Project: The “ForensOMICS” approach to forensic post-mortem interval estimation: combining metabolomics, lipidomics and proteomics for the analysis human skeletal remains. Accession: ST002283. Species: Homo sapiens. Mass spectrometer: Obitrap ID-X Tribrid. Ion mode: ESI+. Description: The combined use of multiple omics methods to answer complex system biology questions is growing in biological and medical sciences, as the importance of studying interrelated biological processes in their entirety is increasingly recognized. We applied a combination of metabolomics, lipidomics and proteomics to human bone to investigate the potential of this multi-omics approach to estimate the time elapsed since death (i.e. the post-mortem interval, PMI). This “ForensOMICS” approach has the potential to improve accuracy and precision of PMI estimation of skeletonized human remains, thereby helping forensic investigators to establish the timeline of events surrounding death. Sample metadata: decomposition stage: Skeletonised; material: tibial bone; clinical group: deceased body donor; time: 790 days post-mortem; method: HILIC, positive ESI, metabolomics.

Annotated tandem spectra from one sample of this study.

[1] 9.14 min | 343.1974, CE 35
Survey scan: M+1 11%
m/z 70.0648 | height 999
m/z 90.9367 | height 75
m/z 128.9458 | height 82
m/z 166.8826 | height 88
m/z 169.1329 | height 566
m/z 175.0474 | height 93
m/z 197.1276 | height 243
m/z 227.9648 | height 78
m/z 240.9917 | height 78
Peaks explained: 197.1276 C10H17N2O2+, 169.1329 C9H17N2O+, 70.0648 C4H8N+. Likely formula C15H26N4O5 ([M+H]+, ion C15H27N4O5+). Class: Polypeptides. Confidence 0.95.
Chance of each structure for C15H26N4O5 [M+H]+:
- CC(NC(=O)CNC(=O)C(NC(=O)C1CCCN1)C(C)C)C(=O)O (in silico) 0.19
- not listed 0.81

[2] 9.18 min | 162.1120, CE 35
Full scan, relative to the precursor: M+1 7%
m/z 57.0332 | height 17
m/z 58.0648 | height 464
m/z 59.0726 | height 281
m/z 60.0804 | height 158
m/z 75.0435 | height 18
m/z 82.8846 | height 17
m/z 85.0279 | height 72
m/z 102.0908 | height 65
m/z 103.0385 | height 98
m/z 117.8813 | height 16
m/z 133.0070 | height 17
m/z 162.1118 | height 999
Fragment formulas: 103.0385 C4H7O3+, 102.0908 C5H12NO+, 85.0279 C4H5O2+, 60.0804 C3H10N+, 58.0648 C3H8N+. Ion formula C7H16NO3+; adduct and structure open. Confidence 1.00.

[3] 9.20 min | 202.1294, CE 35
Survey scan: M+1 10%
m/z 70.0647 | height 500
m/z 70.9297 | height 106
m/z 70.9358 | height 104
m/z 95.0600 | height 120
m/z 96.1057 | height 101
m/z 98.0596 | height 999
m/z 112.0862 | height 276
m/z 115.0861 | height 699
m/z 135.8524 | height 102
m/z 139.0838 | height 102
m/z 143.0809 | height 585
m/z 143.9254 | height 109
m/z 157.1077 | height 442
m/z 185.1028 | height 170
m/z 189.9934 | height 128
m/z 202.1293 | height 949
Assigned ions: 115.0861 C5H11N2O+, 98.0596 C5H8NO+. Likely formula C7H15N5O2 ([M+H]+, ion C7H16N5O2+). Class: Carboxylic acids and derivatives. Confidence 0.96.
Chance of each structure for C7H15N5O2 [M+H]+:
- NC(N)=NCCCC(N)C(=O)NC=O (in silico) 0.08
- 5-(diaminomethylideneamino)-2-formamidopentanamide, NC(=O)C(CCCN=C(N)N)NC=O (in silico) 0.07
- 2-(diaminomethylideneamino)-5-formamidopentanamide, NC(=O)C(CCCNC=O)N=C(N)N 0.03
- not listed 0.82

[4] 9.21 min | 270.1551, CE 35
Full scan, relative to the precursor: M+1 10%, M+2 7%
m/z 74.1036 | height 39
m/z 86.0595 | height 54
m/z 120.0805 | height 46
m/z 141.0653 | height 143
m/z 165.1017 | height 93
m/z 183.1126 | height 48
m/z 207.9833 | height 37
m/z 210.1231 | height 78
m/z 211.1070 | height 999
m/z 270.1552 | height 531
Likely formula C11H19N5O3 ([M+H]+, ion C11H20N5O3+). Class: Carboxylic acids and derivatives. Confidence 0.93.
Chance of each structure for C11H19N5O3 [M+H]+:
- N=C(N)NCCCC1NC(=O)C2CC(O)CN2C1=O (in silico) 0.20
- not listed 0.80

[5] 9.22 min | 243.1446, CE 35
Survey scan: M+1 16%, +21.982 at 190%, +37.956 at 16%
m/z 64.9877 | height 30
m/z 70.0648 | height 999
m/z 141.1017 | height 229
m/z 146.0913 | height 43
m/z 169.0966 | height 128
Peaks explained: 141.1017 C7H13N2O+, 70.0648 C4H8N+. Likely formula C10H18N4O3 ([M+H]+, ion C10H19N4O3+). Class: Carboxylic acids and derivatives. Confidence 1.00.
Chance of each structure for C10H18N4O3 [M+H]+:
- CC(NC(=O)C1CCCN1)C(=O)NCC(N)=O (in silico) 0.23
- not listed 0.77

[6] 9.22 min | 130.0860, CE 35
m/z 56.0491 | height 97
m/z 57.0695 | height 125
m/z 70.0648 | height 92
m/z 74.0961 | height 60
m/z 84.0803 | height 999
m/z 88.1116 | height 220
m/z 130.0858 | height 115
Likely formula C6H11NO2 ([M+H]+, ion C6H12NO2+). Class: Carboxylic acids and derivatives. Confidence 0.94.
Chance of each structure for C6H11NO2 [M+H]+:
- Pipecolic acid, O=C(O)C1CCCCN1 0.32
- 2-iminohexanoic acid, CCCCC(=N)C(=O)O 0.04
- not listed 0.64

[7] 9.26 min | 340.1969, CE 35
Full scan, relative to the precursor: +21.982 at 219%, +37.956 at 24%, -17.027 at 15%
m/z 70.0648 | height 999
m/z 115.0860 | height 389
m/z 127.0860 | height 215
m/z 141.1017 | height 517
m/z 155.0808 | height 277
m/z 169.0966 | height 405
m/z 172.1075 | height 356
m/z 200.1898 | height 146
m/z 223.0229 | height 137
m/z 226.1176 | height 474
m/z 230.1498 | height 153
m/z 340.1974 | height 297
Fragments: 141.1017 C7H13N2O+, 70.0648 C4H8N+. Likely formula C15H25N5O4 ([M+H]+, ion C15H26N5O4+). Class: Polypeptides. Confidence 0.99.
Chance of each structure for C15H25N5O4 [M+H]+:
- CC(NC(=O)C1CCCN1)C(=O)NCC(=O)N1CCCC1C(N)=O (in silico) 0.15
- not listed 0.85

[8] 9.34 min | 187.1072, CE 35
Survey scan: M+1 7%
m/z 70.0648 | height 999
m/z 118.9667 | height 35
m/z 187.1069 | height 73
Likely formula C8H14N2O3 ([M+H]+, ion C8H15N2O3+). Class: Carboxylic acids and derivatives. Confidence 0.96.
Chance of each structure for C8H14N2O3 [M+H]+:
- H-pro-ala-oh, CC(NC(=O)C1CCCN1)C(=O)O 0.38
- Alanyl-proline, CC(N)C(=O)N1CCCC1C(=O)O 0.04
- not listed 0.58
